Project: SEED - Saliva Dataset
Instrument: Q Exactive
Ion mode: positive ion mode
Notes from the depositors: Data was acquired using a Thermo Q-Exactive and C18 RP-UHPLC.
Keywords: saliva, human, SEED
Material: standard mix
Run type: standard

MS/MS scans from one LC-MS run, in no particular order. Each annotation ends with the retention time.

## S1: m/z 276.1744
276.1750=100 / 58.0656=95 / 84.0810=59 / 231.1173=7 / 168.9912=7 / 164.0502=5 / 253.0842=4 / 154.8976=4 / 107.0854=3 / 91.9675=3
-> Ion formula C20H22N+; adduct and structure open. Class: Dibenzocycloheptenes. Confidence 1.00. Retention 242 s.

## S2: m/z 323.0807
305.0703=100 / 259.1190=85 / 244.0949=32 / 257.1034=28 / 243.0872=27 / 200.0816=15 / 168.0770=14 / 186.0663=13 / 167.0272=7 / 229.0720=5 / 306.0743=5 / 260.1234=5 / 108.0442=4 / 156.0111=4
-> Likely formula C13H14N4O4S ([M+H]+, ion C13H15N4O4S+). Confidence 0.99. Retention 247 s.

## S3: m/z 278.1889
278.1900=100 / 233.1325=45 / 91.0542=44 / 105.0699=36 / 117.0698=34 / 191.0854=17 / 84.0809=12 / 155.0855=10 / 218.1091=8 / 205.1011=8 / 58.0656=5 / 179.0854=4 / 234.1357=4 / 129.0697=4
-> Neutral formula C20H23N ([M+H]+); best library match Amitriptyline, SMILES CN(C)CCC=C1c2ccccc2CCc2ccccc21. (Benzenoids > Dibenzocycloheptenes). Retention 260 s.

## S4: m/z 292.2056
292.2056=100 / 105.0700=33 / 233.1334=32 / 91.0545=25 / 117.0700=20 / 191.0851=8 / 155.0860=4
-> Ion formula C21H26N+; adduct and structure open. Class: Dibenzocycloheptenes. Confidence 1.00. Retention 274 s.

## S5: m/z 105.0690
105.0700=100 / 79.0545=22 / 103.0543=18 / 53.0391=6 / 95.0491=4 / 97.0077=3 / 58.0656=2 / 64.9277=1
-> Ion formula C8H9+; adduct and structure open. Confidence 1.00. Retention 261 s.

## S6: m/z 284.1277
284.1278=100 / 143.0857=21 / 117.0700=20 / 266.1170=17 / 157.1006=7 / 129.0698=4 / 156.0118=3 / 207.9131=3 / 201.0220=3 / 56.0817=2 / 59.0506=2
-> Assigned ions: 266.1170 C17H16NO2+, 157.1006 C12H13+, 143.0857 C11H11+, 129.0698 C10H9+, 117.0700 C9H9+. Likely formula C17H17NO3 ([M+H]+, ion C17H18NO3+). Confidence 0.85. Retention 306 s.
Possible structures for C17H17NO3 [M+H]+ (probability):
- 0.45 Coumarin 334, CC(=O)c1cc2cc3c4c(c2oc1=O)CCCN4CCC3
- 0.10 O=C1CC2c3ccccc3CCN2C2=C1C(=O)C(O)CC2
- 0.45 other
